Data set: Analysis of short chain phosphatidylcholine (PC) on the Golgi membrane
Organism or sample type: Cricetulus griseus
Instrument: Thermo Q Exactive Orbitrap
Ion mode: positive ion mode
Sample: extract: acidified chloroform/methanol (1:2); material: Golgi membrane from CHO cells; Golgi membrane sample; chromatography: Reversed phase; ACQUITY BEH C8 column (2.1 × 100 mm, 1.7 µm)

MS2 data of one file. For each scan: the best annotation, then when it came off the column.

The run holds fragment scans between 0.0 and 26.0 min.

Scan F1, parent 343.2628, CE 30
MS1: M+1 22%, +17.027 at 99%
strong (>30%): 57.0343 [C3H5O+] 57.0707 [C4H9+] 69.0706 [C5H9+] 71.0862 [C5H11+] 75.0447 [C3H7O2+] 83.0860 [C6H11+] 97.1015 [C7H13+] 111.1170 [C8H15+] 343.2625 [precursor]
medium (5-30%): 55.0551 [C4H7+] 58.0659 67.0550 [C5H7+] 81.0704 [C6H9+] 85.1016 [C6H13+] 91.0546 [C7H7+] 93.0550 95.0859 [C7H11+] 105.0701 [C8H9+] 107.0857 [C8H11+] 109.1013 [C8H13+] 119.0854 [C9H11+] 121.1011 [C9H13+] 123.1168 125.1324 [C9H17+] 131.0853 [C10H11+] 133.1011 [C10H13+] 135.1168 [C10H15+] 145.1011 [C11H13+ loss of C12H22O2] 147.1166 [C11H15+ loss of C12H20O2] 149.1326 [C11H17+ loss of C12H18O2] 159.1167 [C12H15+ loss of C11H20O2] 161.1320 [C12H17+ loss of C11H18O2] 173.1322 [C13H17+ loss of C10H18O2] 269.2264 [C20H29+ loss of C3H6O2] 311.2362 341.2469
Scan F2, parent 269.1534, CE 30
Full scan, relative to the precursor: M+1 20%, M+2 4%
strong (>30%): 119.0491 [C8H7O+ loss of C10H14O]
medium (5-30%): 120.0524
weak (<5%): 57.0707 213.0906
Scan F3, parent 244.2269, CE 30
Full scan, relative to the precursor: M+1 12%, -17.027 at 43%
strong (>30%): 62.0608 [C2H8NO+ loss of C12H22O] 227.2001 [C14H27O2+ loss of NH3]
medium (5-30%): 57.0707 [C4H9+ loss of C10H21NO2] 95.0859 [C7H11+ loss of C7H19NO2] 109.1013 [C8H13+ loss of C6H17NO2] 228.2037
weak (<5%): 69.0706 71.0862 [C5H11+ loss of C9H19NO2] 81.0704 [C6H9+ loss of C8H21NO2] 83.0860 85.1017 97.1015 183.1739 [C12H23O+ loss of C2H7NO] 226.1799 244.2268 [precursor]
Scan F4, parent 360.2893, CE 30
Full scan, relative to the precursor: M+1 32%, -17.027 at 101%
strong (>30%): 57.0707 [C4H9+] 69.0706 [C5H9+] 81.0704 [C6H9+] 93.0703 [C7H9+] 95.0859 [C7H11+] 109.1013 [C8H13+] 127.0753 [C7H11O2+] 177.0908 [C11H13O2+ loss of C12H25N] 233.1532 [C15H21O2+ loss of C8H17N]
medium (5-30%): 55.0551 [C4H7+] 67.0549 [C5H7+] 71.0863 [C5H11+] 79.0548 [C6H7+] 83.0861 [C6H11+] 85.1017 [C6H13+] 89.0602 91.0547 [C7H7+] 97.1015 [C7H13+] 102.0552 [C4H8NO2+] 103.0392 105.0701 [C8H9+] 107.0857 [C8H11+] 111.1169 [C8H15+] 117.0701 [C9H9+] 119.0492 [C8H7O+] 119.0856 [C9H11+] 121.1012 [C9H13+] 123.1169 131.0855 [C10H11+] 133.1010 [C10H13+] 135.1167 [C10H15+] 145.1009 [C11H13+] 147.1166 [C11H15+] 159.1167 [C12H15+] 191.1064 [C12H15O2+ loss of C11H23N] 333.2475
Scan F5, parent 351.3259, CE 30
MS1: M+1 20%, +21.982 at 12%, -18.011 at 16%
strong (>30%): 57.0707 [C4H9+] 69.0706 [C5H9+] 83.0860 [C6H11+] 95.0859 [C7H11+] 109.1014 [C8H13+] 123.1168
medium (5-30%): 55.0550 [C4H7+] 67.0550 [C5H7+] 71.0862 [C5H11+] 81.0704 [C6H9+] 83.0496 [C5H7O+] 85.0653 [C5H9O+] 85.1018 [C6H13+] 97.1015 [C7H13+] 99.0808 [C6H11O+] 107.0857 [C8H11+] 110.1047 111.1169 [C8H15+] 121.1012 [C9H13+] 124.1204 125.0959 [C8H13O+] 125.1325 [C9H17+] 127.1119 [C8H15O+] 135.1168 [C10H15+] 137.1323 [C10H17+] 149.1323 [C11H17+] 151.1480 [C11H19+] 163.1478 [C12H19+ loss of C11H24O2] 165.1636 [C12H21+ loss of C11H22O2] 191.1795 [C14H23+ loss of C9H20O2] 349.2109
weak (<5%): 123.0804 137.0961 139.1115 152.1514 177.1634
Scan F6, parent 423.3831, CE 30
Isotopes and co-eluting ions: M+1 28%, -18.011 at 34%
strong (>30%): 57.0707 [C4H9+] 69.0706 [C5H9+] 83.0861 [C6H11+] 95.0859 [C7H11+] 97.1015 [C7H13+] 109.1014 [C8H13+] 111.1170 [C8H15+] 123.1169 137.1324 [C10H17+] 151.1480 [C11H19+] 177.1270 [C12H17O+] 369.2415 405.3721 [C27H49O2+ loss of H2O]
medium (5-30%): 55.0550 [C4H7+] 71.0862 [C5H11+] 81.0705 [C6H9+] 85.1017 [C6H13+] 89.0602 111.0807 [C7H11O+] 121.1013 [C9H13+] 125.0962 [C8H13O+] 125.1324 [C9H17+] 135.1167 [C10H15+] 137.0959 [C9H13O+] 139.1117 [C9H15O+] 149.1324 [C11H17+] 163.1480 [C12H19+] 165.1635 [C12H21+] 167.1429 [C11H19O+] 177.1636 [C13H21+] 191.1791 [C14H23+] 205.1949 [C15H25+] 215.1426 257.1168 313.1794 406.3756
Scan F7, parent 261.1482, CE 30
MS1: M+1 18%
strong (>30%): 261.1479 [precursor]
medium (5-30%): 57.0707 [C4H9+] 111.0806 [C7H11O+ loss of C9H10O2]
weak (<5%): 69.0705 [C5H9+ loss of C11H12O3] 71.0862 [C5H11+ loss of C11H10O3] 81.0704 [C6H9+ loss of C10H12O3] 83.0495 [C5H7O+ loss of C11H14O2] 83.0859 [C6H11+ loss of C10H10O3] 93.0700 [C7H9+ loss of C9H12O3] 95.0858 [C7H11+ loss of C9H10O3] 97.1014 [C7H13+ loss of C9H8O3] 105.0701 [C8H9+ loss of C8H12O3] 107.0855 [C8H11+ loss of C8H10O3] 109.1014 [C8H13+ loss of C8H8O3] 116.0526 119.0855 [C9H11+ loss of C7H10O3] 121.1011 [C9H13+ loss of C7H8O3] 123.1166 131.0856 [C10H11+ loss of C6H10O3] 135.1170 [C10H15+ loss of C6H6O3] 149.0230 [C8H5O3+ loss of C8H16] 149.1323 [C11H17+ loss of C5H4O3] 159.0800 [C11H11O+ loss of C5H10O2] 163.1479 [C12H19+ loss of C4H2O3] 164.9299 187.1478 [C14H19+ loss of C2H2O3] 201.1276 [C14H17O+ loss of C2H4O2] 203.1428 [C14H19O+ loss of C2H2O2] 205.1219 [C13H17O2+ loss of C3H4O] 215.1425 [C15H19O+ loss of CH2O2] 219.1012 [C13H15O3+ loss of C3H6] 229.1586 233.1527 259.1688
Scan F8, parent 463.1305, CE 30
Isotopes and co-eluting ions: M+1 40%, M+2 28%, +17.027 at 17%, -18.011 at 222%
strong (>30%): 91.0578 [C4H11S+] 223.0632 225.0425 299.0611 [C16H13NO3S+•]
medium (5-30%): 167.0552 224.0627 226.0418 285.0091 300.0613 301.0571 355.0694 [C19H10F3N2O2+ loss of C4H12OS] 359.0271
weak (<5%): 57.0707 73.0474 109.1013 [C8H13+] 123.1168 168.0546 227.0219 268.9777 281.0484 286.0101 303.0203 356.0697 360.0276
Scan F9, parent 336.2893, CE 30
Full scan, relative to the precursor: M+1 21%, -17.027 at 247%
strong (>30%): 57.0707 [C4H9+] 67.0549 [C5H7+] 69.0706 [C5H9+] 71.0862 [C5H11+] 81.0704 [C6H9+] 83.0861 [C6H11+] 85.1017 [C6H13+] 93.0703 [C7H9+] 95.0859 [C7H11+] 97.1014 [C7H13+] 107.0857 [C8H11+] 109.1013 [C8H13+] 111.1169 [C8H15+] 121.1012 [C9H13+] 123.1169 135.1166 [C10H15+]
medium (5-30%): 55.0551 [C4H7+] 79.0547 [C6H7+] 83.0497 [C5H7O+] 85.0653 [C5H9O+] 99.0808 [C6H11O+] 105.0701 [C8H9+] 111.0806 [C7H11O+] 119.0856 [C9H11+] 125.1324 [C9H17+] 131.0853 [C10H11+] 133.1012 [C10H13+] 137.1324 [C10H17+ loss of C11H21NO2] 147.1166 [C11H15+ loss of C10H23NO2] 149.1323 [C11H17+ loss of C10H21NO2] 151.1478 [C11H19+ loss of C10H19NO2] 161.1324 [C12H17+ loss of C9H21NO2] 163.1480 [C12H19+ loss of C9H19NO2] 165.1637 [C12H21+ loss of C9H17NO2] 175.1480 [C13H19+ loss of C8H19NO2] 319.2981
Scan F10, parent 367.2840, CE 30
strong (>30%): 57.0707 [C4H9+] 195.1378 [C12H19O2+ loss of C10H20O2]
medium (5-30%): 69.0706 [C5H9+] 71.0862 [C5H11+] 81.0705 [C6H9+] 83.0861 [C6H11+] 95.0859 [C7H11+] 109.1014 [C8H13+] 123.1168 137.0958 [C9H13O+] 139.0753 [C8H11O2+] 147.1165 [C11H15+] 149.1325 [C11H17+] 151.1480 [C11H19+] 181.0258 196.1409 237.0909 255.1011 293.1531 311.1635 349.2157 350.2191 365.2099
weak (<5%): 97.1016 [C7H13+] 111.1169 [C8H15+] 135.0804 135.1168 137.1326 [C10H17+] 167.1429 175.1480 191.1427 [C13H19O+ loss of C9H20O3] 193.1588 255.1589 [C14H23O4+ loss of C8H16] 257.1168 283.1689 313.1791
Scan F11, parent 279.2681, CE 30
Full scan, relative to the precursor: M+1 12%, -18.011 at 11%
strong (>30%): 57.0707 [C4H9+] 69.0706 [C5H9+] 71.0862 [C5H11+] 81.0704 [C6H9+ loss of C13H26O] 83.0860 [C6H11+ loss of C13H24O] 85.1016 [C6H13+ loss of C13H22O] 95.0859 [C7H11+ loss of C12H24O] 97.1014 [C7H13+ loss of C12H22O] 109.1013 [C8H13+ loss of C11H22O] 111.0806 [C7H11O+ loss of C12H24] 111.1170 [C8H15+ loss of C11H20O] 123.1168 137.1323 [C10H17+ loss of C9H18O] 149.0230 253.2520 279.2679 [precursor]
medium (5-30%): 55.0550 [C4H7+] 67.0549 [C5H7+] 71.0498 [C4H7O+] 85.0653 [C5H9O+ loss of C14H26] 91.0577 93.0702 [C7H9+ loss of C12H26O] 97.0650 [C6H9O+ loss of C13H26] 107.0857 [C8H11+ loss of C11H24O] 113.0963 [C7H13O+ loss of C12H22] 121.1012 [C9H13+ loss of C10H22O] 125.0960 [C8H13O+ loss of C11H22] 135.1166 [C10H15+ loss of C9H20O] 149.1324 [C11H17+ loss of C8H18O] 151.1482 [C11H19+ loss of C8H16O] 163.1479 [C12H19+ loss of C7H16O] 177.1635 [C13H21+ loss of C6H14O] 205.1948 [C15H25+ loss of C4H10O] 261.2573 [C19H33+ loss of H2O] 265.0183 266.9989
Scan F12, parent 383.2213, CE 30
strong (>30%): 109.1014 [C8H13+]
medium (5-30%): 57.0707 [C4H9+] 67.0550 [C5H7+] 110.1047 283.1687 309.2207 [C22H29O+ loss of C2H2O3] 323.2000 [C22H27O2+ loss of C2H4O2] 337.2156 [C23H29O2+ loss of CH2O2] 339.2313 [C23H31O2+ loss of CO2]
weak (<5%): 69.0706 71.0862 81.0704 83.0861 85.1017 95.0859 97.1015 123.1169 127.1118 227.1063 322.3096 327.1582 338.2187 383.2210 [precursor]
Scan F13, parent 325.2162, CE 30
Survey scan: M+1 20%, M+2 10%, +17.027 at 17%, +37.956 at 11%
strong (>30%): 119.0491 [C8H7O+]
medium (5-30%): 57.0707 [C4H9+] 69.0706 [C5H9+] 83.0860 [C6H11+] 95.0859 [C7H11+] 109.1013 [C8H13+] 120.0525 213.0905 [C14H13O2+ loss of C8H16]
weak (<5%): 71.0862 81.0703 85.1016 88.0762 97.1014 111.1170 123.1168 214.0939 269.1531
Scan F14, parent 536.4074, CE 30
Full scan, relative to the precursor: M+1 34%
strong (>30%): 104.1072 [C5H14NO+] 184.0730 [C5H15NO4P+] 536.4062 [precursor]
medium (5-30%): 86.0969 [C5H12N+] 105.1105 124.9998 [C2H6O4P+] 181.0256 [C5H10O5P+] 240.0990 [C8H19NO5P+]
weak (<5%): 57.0707 60.0816 69.0705 83.0860 109.1012 123.1168 167.0553 167.9795 202.1069 299.0611
Scan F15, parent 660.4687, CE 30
strong (>30%): 125.0961 [C8H13O+] 189.1118 [C9H17O4+] 227.1273 [C12H19O4+] 397.2211 455.3357
medium (5-30%): 57.0707 [C4H9+] 71.0862 [C5H11+] 81.0704 [C6H9+] 95.0859 [C7H11+] 97.1015 [C7H13+] 102.0917 105.0700 [C8H9+] 107.0859 [C8H11+] 109.1014 [C8H13+] 123.1168 130.0864 153.0911 [C9H13O2+] 171.1014 [C9H15O3+] 190.1156 202.1074 [C9H16NO4+] 211.2054 [C14H27O+] 228.1313 245.1378 340.3210 [C21H42NO2+] 368.3519 [C23H46NO2+] 398.2252 415.2324 [C21H35O8+] 437.3238 455.1364 456.3384 509.1854
weak (<5%): 69.0706 83.0860 85.1017 137.1325 369.1820

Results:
F1 (343.2628): Composition C23H35O2+; not identified further. Retention 13.02 min.
F2 (269.1534): C18H21O2+; most likely C18H20O2 as [M+H]+. No structure assigned. Likely class: Depsides and depsidones. Retention 12.09 min.
F3 (244.2269): Level 2: N-lauroylethanolamine | C14H29NO2 | [M+H]+ | CCCCCCCCCCCC(=O)NCCO Branching and double-bond position are not determined by this spectrum. Belongs to Organic nitrogen compounds > Organonitrogen compounds. Retention 11.88 min.
F4 (360.2893): Composition C23H38NO2+; not identified further. This ion alone may not settle the call. Retention 13.02 min.
F5 (351.3259): Best ion formula, uncertain: C23H43O2+. Retention 11.81 min.
F6 (423.3831): C27H51O3+; most likely C27H50O3 as [M+H]+. No structure assigned. Retention 12.97 min.
F7 (261.1482): Composition C16H21O3+; not identified further. Retention 13.06 min.
F8 (463.1305): Composition C23H22F3N2O3S+; not identified further. Retention 11.90 min.
F9 (336.2893): Composition C21H38NO2+; not identified further. Retention 13.30 min.
F10 (367.2840): Composition C22H39O4+; not identified further. Retention 11.69 min.
F11 (279.2681): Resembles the [M+H-H2O]+ spectrum of FA 18:1 (m/z 265.2526); the precursor differs by +CH2. Ion formula C19H35O+. Probably one more CH2 (methylated form or homolog); the site is not known. The link is tentative. Retention 12.18 min.
F12 (383.2213): Composition C24H31O4+; not identified further. Retention 13.15 min.
F13 (325.2162): C22H29O2+; most likely C22H28O2 as [M+H]+. No structure assigned. Retention 11.95 min.
Structure candidates for C22H28O2 [M+H]+, most likely first: (2,6-ditert-butylphenyl) 4-methylbenzoate, Cc1ccc(C(=O)Oc2c(C(C)(C)C)cccc2C(C)(C)C)cc1: 0.43; (2,4-ditert-butylphenyl) 3-methylbenzoate, Cc1cccc(C(=O)Oc2ccc(C(C)(C)C)cc2C(C)(C)C)c1: 0.05; (2,6-ditert-butylphenyl) 3-methylbenzoate, Cc1cccc(C(=O)Oc2c(C(C)(C)C)cccc2C(C)(C)C)c1: 0.05; (2,4-ditert-butylphenyl) 4-methylbenzoate, Cc1ccc(C(=O)Oc2ccc(C(C)(C)C)cc2C(C)(C)C)cc1: 0.05; (2,4-ditert-butylphenyl) 2-methylbenzoate, Cc1ccccc1C(=O)Oc1ccc(C(C)(C)C)cc1C(C)(C)C: 0.03; not listed: 0.39
F14 (536.4074): C28H59NO6P+; most likely C28H58NO6P as [M+H]+. No structure assigned. Likely class: Glycerophospholipids. Retention 12.23 min.
F15 (660.4687): C35H66NO10+; most likely C35H62O10 as [M+NH4]+. No structure assigned. Retention 13.19 min.
